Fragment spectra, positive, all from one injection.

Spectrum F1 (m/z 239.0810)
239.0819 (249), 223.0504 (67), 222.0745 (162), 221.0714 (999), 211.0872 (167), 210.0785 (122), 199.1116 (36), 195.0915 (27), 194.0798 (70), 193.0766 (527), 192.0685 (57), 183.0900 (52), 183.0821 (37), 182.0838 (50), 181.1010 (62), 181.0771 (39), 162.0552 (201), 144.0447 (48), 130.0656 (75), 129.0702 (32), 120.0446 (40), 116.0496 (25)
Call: Ion formula C14H11N2O2+; adduct and structure open. (p = 1.00). RT = 14.3 min.
Peak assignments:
  239.0819 C14H11N2O2+ precursor
  223.0504 C13H7N2O2+ loss of CH4
  221.0714 C14H9N2O+ loss of H2O
  211.0872 C13H11N2O+ loss of CO
  210.0785 C13H10N2O+•
  193.0766 C13H9N2+ loss of CH2O2
  162.0552 C9H8NO2+ loss of C5H3N
  144.0447 C9H6NO+ loss of C5H5NO
  130.0656 C9H8N+ loss of C5H3NO2
  120.0446 C7H6NO+ loss of C7H5NO

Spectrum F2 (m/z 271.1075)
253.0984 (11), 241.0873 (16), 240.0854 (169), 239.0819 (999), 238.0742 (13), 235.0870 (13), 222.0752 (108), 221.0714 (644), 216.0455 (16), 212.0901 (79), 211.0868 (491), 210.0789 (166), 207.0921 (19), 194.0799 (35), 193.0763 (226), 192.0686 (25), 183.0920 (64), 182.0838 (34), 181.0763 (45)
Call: C15H15N2O3+; most likely C15H14N2O3 as [M+H]+. No structure assigned. (p = 0.95). RT = 14.3 min.
Peak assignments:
  239.0819 C14H11N2O2+ loss of CH4O
  221.0714 C14H9N2O+ loss of CH6O2
  211.0868 C13H11N2O+ loss of C2H4O2
  210.0789 C13H10N2O+•
  193.0763 C13H9N2+ loss of C2H6O3
  183.0920 C12H11N2+ loss of C3H4O3
  181.0763 C12H9N2+ loss of C3H6O3
Candidates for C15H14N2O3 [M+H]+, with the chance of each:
  COC(CO)c1cccc2nc3c(O)cccc3nc12 (in silico) (8%)
  COC(=O)c1cccc2c1Nc1cccc(CO)c1N2 (in silico) (3%)
  none of these (89%)

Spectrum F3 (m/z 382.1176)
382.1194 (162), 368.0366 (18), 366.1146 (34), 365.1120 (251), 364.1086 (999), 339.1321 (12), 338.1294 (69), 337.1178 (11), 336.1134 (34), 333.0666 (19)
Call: C23H16N3O3+; most likely C23H15N3O3 as [M+H]+. No structure assigned. (p = 0.91). RT = 14.4 min.
Peak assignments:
  382.1194 C23H16N3O3+ precursor
  364.1086 C23H14N3O2+ loss of H2O
  338.1294 C22H16N3O+ loss of CO2

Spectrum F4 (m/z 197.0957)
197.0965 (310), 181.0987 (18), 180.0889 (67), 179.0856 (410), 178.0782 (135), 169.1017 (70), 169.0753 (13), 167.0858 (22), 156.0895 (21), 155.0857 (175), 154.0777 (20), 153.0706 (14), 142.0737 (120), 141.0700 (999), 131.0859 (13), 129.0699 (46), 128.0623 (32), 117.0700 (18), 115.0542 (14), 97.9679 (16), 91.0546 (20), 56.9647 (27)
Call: C14H13O+; most likely C14H12O as [M+H]+. No structure assigned. (p = 0.95). RT = 14.4 min.
Peak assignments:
  197.0965 C14H13O+ precursor
  179.0856 C14H11+ loss of H2O
  178.0782 C14H10+•
  169.1017 C13H13+ loss of CO
  155.0857 C12H11+ loss of C2H2O
  141.0700 C11H9+ loss of C3H4O
  129.0699 C10H9+ loss of C4H4O
Candidates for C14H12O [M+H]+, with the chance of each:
  1-Keto-1,2,3,4-tetrahydrophenanthrene, O=C1CCCc2c1ccc1ccccc21 (12%)
  2,3-dihydro-1H-phenanthren-4-one, O=C1CCCc2ccc3ccccc3c21 (6%)
  none of these (82%)

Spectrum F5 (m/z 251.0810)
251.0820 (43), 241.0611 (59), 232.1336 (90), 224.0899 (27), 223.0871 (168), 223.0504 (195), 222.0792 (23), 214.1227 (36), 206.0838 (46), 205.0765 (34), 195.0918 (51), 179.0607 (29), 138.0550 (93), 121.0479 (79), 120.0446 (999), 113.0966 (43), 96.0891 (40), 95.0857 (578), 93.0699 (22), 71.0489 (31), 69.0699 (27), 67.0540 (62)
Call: Ion formula C15H11N2O2+; adduct and structure open. (p = 0.99). RT = 14.5 min.
Peak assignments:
  251.0820 C15H11N2O2+ precursor
  223.0871 C14H11N2O+ loss of CO
  223.0504 C13H7N2O2+ loss of C2H4
  195.0918 C13H11N2+ loss of C2O2
  120.0446 C7H6NO+ loss of C8H5NO

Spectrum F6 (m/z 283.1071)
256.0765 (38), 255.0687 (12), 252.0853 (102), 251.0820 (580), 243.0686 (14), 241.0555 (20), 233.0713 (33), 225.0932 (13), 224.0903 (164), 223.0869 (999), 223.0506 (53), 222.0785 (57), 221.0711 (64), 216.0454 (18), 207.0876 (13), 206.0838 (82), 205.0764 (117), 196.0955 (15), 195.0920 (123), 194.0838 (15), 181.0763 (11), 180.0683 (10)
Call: C16H15N2O3+; most likely C16H14N2O3 as [M+H]+. No structure assigned. (p = 0.96). RT = 14.5 min.
Peak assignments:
  251.0820 C15H11N2O2+ loss of CH4O
  223.0869 C14H11N2O+ loss of C2H4O2
  223.0506 C13H7N2O2+ loss of C3H8O
  221.0711 C14H9N2O+ loss of C2H6O2
  205.0764 C14H9N2+ loss of C2H6O3
  195.0920 C13H11N2+ loss of C3H4O3
Candidates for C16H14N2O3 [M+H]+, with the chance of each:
  Saphenic acid methyl ester, COC(=O)c1cccc2nc3c(C(C)O)cccc3nc12 (9%)
  COC(=O)c1c2n(c(=O)c3[nH]c4ccccc4c13)CCC2 (4%)
  none of these (87%)

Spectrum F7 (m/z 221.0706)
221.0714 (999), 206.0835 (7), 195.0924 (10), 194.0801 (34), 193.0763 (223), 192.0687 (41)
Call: C14H9N2O+; most likely C14H8N2O as [M+H]+. No structure assigned. (p = 0.99). RT = 14.5 min.
Peak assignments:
  221.0714 C14H9N2O+ precursor
  193.0763 C13H9N2+ loss of CO
  192.0687 C13H8N2+•

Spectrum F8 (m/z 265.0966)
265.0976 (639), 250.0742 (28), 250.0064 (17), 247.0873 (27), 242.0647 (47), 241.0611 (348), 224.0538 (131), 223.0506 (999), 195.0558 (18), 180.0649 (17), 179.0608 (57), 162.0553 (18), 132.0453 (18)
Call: C16H13N2O2+; most likely C16H12N2O2 as [M+H]+. No structure assigned. (p = 0.95). RT = 14.6 min.
Peak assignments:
  265.0976 C16H13N2O2+ precursor
  223.0506 C13H7N2O2+ loss of C3H6
  179.0608 C12H7N2+ loss of C4H6O2

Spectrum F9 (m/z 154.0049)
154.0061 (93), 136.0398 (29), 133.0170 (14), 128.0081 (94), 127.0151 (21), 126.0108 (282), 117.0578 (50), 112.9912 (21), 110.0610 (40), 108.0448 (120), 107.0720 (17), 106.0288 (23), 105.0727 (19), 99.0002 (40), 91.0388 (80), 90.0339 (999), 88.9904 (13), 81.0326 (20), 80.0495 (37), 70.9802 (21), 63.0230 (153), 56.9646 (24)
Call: Ion formula C7H5ClNO+; adduct and structure open. (p = 0.98). RT = 14.7 min.
Peak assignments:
  154.0061 C7H5ClNO+ precursor
  126.0108 C6H5ClN+ loss of CO
  90.0339 C6H4N+ loss of CHClO
  63.0230 C5H3+ loss of C2H2ClNO

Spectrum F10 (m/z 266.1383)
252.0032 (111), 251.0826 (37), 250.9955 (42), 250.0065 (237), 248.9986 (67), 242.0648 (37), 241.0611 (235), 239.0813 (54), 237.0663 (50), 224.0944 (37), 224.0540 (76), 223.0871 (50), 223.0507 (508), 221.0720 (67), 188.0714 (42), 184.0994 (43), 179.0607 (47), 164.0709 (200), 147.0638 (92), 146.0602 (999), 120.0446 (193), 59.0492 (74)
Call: Ion formula C14H20NO4+; adduct and structure open. (p = 0.90). RT = 14.8 min.
Peak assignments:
  188.0714 C11H10NO2+ loss of C3H10O2
  164.0709 C9H10NO2+ loss of C5H10O2
  146.0602 C9H8NO+ loss of C5H12O3
  120.0446 C7H6NO+ loss of C7H14O3
  59.0492 C3H7O+

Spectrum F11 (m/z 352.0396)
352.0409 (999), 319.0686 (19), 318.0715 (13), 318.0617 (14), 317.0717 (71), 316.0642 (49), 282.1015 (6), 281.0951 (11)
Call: C19H12Cl2N3+; most likely C19H11Cl2N3 as [M+H]+. No structure assigned. (p = 0.90). RT = 14.8 min.
Peak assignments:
  352.0409 C19H12Cl2N3+ precursor
  317.0717 C19H12ClN3+•
  316.0642 C19H11ClN3+ loss of HCl
  282.1015 C19H12N3+ loss of Cl2
Candidates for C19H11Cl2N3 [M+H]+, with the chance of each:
  Cc1cc(-c2ccc(Cl)c(Cl)c2)n2c(nc3ccccc32)c1C#N (9%)
  Clc1ccc2[nH]cc(-c3nccc4c3[nH]c3ccc(Cl)cc34)c2c1 (in silico) (9%)
  Clc1ccc2c(-c3nccc4c3[nH]c3ccc(Cl)cc34)c[nH]c2c1 (in silico) (5%)
  none of these (77%)

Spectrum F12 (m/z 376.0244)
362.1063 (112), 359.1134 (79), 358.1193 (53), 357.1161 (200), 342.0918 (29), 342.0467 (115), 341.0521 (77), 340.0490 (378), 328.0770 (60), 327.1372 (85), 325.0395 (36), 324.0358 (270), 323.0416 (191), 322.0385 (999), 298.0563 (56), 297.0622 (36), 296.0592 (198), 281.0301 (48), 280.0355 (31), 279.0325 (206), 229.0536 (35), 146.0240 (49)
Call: C17H12Cl2N3O3+; most likely C17H11Cl2N3O3 as [M+H]+. No structure assigned. (p = 0.97). RT = 15.0 min.
Peak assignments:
  340.0490 C17H11ClN3O3+ loss of HCl
  322.0385 C17H9ClN3O2+ loss of H3ClO
  296.0592 C16H11ClN3O+ loss of CHClO2
  279.0325 C16H8ClN2O+ loss of CH4ClNO2

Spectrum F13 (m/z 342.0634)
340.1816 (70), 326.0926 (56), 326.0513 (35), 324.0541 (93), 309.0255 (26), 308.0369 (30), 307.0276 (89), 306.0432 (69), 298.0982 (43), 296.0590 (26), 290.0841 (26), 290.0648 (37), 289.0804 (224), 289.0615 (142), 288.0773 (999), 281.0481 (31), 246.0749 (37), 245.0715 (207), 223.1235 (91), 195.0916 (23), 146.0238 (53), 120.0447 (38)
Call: C17H13ClN3O3+; most likely C17H12ClN3O3 as [M+H]+. No structure assigned. (p = 0.97). RT = 15.0 min.
Peak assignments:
  324.0541 C17H11ClN3O2+ loss of H2O
  307.0276 C17H8ClN2O2+ loss of H2O + NH3
  306.0432 C17H9ClN3O+ loss of 2 H2O
  289.0615 C14H12ClN3O2+•
  288.0773 C17H10N3O2+ loss of H3ClO
  245.0715 C16H9N2O+ loss of CH4ClNO2

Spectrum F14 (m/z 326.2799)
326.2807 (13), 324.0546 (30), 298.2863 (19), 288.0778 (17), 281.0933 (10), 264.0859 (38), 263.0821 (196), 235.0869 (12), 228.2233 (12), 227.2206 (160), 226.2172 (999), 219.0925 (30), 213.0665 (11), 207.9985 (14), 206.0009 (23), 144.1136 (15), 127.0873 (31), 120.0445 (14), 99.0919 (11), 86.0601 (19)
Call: C18H36N3O2+; most likely C18H35N3O2 as [M+H]+. No structure assigned. Likely class: Carboxylic acids and derivatives. (p = 0.97). RT = 15.1 min.
Peak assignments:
  326.2807 C18H36N3O2+ precursor
  226.2172 C14H28NO+ loss of C4H8N2O
Candidates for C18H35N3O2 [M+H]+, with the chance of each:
  N-[2-(3-oxopiperazin-1-yl)ethyl]dodecanamide, CCCCCCCCCCCC(=O)NCCN1CCNC(=O)C1 (53%)
  none of these (47%)

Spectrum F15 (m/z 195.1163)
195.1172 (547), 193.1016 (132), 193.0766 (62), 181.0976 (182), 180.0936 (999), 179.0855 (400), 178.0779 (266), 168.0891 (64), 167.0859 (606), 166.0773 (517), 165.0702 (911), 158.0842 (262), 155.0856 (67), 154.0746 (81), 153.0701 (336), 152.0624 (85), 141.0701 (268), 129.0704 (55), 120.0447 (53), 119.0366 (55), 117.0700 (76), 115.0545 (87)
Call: Ion formula C15H15+; adduct and structure open. (p = 1.00). RT = 15.2 min.
Peak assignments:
  195.1172 C15H15+ precursor
  180.0936 C14H12+•
  179.0855 C14H11+ loss of CH4
  167.0859 C13H11+ loss of C2H4
  166.0773 C13H10+•
  165.0702 C13H9+ loss of C2H6
  155.0856 C12H11+ loss of C3H4
  153.0701 C12H9+ loss of C3H6
  141.0701 C11H9+ loss of C4H6
  129.0704 C10H9+ loss of C5H6
  117.0700 C9H9+ loss of C6H6
  115.0545 C9H7+ loss of C6H8

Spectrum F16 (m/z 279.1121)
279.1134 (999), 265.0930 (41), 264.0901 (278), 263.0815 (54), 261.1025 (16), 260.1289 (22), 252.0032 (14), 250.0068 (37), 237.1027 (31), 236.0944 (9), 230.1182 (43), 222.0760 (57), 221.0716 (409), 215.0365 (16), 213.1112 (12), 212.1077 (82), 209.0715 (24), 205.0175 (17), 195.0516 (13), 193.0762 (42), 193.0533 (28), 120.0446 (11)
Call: C17H15N2O2+; most likely C17H14N2O2 as [M+H]+. No structure assigned. (p = 0.94). RT = 15.3 min.
Peak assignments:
  279.1134 C17H15N2O2+ precursor
  264.0901 C16H12N2O2+•
  263.0815 C16H11N2O2+ loss of CH4
  237.1027 C15H13N2O+ loss of C2H2O
  221.0716 C14H9N2O+ loss of C3H6O
  212.1077 C14H14NO+ loss of C3HNO
  209.0715 C13H9N2O+ loss of C4H6O
  193.0762 C13H9N2+ loss of C4H6O2

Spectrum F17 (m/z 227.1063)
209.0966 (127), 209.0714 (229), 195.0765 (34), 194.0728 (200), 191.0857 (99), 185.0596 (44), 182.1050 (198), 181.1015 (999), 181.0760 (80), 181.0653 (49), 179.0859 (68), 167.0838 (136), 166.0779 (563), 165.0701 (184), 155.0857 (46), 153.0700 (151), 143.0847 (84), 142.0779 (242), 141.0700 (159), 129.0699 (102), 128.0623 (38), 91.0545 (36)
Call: Ion formula C15H15O2+; adduct and structure open. (p = 1.00). RT = 15.4 min.
Peak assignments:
  209.0966 C15H13O+ loss of H2O
  194.0728 C14H10O+•
  191.0857 C15H11+ loss of 2 H2O
  185.0596 C12H9O2+ loss of C3H6
  181.1015 C14H13+ loss of CH2O2
  181.0653 C13H9O+ loss of C2H6O
  179.0859 C14H11+ loss of CH4O2
  166.0779 C13H10+•
  165.0701 C13H9+ loss of C2H6O2
  155.0857 C12H11+ loss of C3H4O2
  153.0700 C12H9+ loss of C3H6O2
  143.0847 C11H11+ loss of C4H4O2
  142.0779 C11H10+•
  141.0700 C11H9+ loss of C4H6O2
  129.0699 C10H9+ loss of C5H6O2

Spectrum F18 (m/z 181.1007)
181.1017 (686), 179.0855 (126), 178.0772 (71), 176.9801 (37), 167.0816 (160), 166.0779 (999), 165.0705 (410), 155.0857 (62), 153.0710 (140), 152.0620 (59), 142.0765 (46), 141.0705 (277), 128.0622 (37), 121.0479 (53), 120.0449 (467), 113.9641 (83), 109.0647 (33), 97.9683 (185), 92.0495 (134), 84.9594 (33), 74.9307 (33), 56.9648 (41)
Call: Ion formula C14H13+; adduct and structure open. (p = 1.00). RT = 15.4 min.
Peak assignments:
  181.1017 C14H13+ precursor
  166.0779 C13H10+•
  165.0705 C13H9+ loss of CH4
  155.0857 C12H11+ loss of C2H2
  153.0710 C12H9+ loss of C2H4
  141.0705 C11H9+ loss of C3H4

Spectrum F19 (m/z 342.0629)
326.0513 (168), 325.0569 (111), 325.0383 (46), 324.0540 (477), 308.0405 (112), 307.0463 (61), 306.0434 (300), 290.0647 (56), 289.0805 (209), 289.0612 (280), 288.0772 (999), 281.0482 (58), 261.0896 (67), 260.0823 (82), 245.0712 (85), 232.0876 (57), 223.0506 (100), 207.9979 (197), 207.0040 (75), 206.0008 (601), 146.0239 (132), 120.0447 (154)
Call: C17H13ClN3O3+; most likely C17H12ClN3O3 as [M+H]+. No structure assigned. (p = 0.96). RT = 15.5 min.
Peak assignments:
  325.0383 C17H10ClN2O3+ loss of NH3
  324.0540 C17H11ClN3O2+ loss of H2O
  306.0434 C17H9ClN3O+ loss of 2 H2O
  289.0612 C14H12ClN3O2+•
  288.0772 C17H10N3O2+ loss of H3ClO
  281.0482 C16H10ClN2O+ loss of CH3NO2
  260.0823 C16H10N3O+ loss of CH3ClO2
  245.0712 C16H9N2O+ loss of CH4ClNO2
  232.0876 C15H10N3+ loss of C2H3ClO3
  223.0506 C13H7N2O2+ loss of C4H6ClNO
  206.0008 C10H5ClNO2+ loss of C7H8N2O
  120.0447 C7H6NO+

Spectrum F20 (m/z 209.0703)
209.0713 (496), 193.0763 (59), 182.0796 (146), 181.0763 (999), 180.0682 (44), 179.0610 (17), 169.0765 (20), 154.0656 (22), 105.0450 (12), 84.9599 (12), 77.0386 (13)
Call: Ion formula C13H9N2O+; adduct and structure open. (p = 0.99). RT = 15.6 min.
Peak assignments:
  209.0713 C13H9N2O+ precursor
  181.0763 C12H9N2+ loss of CO

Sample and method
Sample origin: Pseudomonas aurantiaca
MS platform: maXis
Preparation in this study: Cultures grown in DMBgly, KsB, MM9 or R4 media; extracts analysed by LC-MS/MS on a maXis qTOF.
This injection: strain: PB-St2
Project: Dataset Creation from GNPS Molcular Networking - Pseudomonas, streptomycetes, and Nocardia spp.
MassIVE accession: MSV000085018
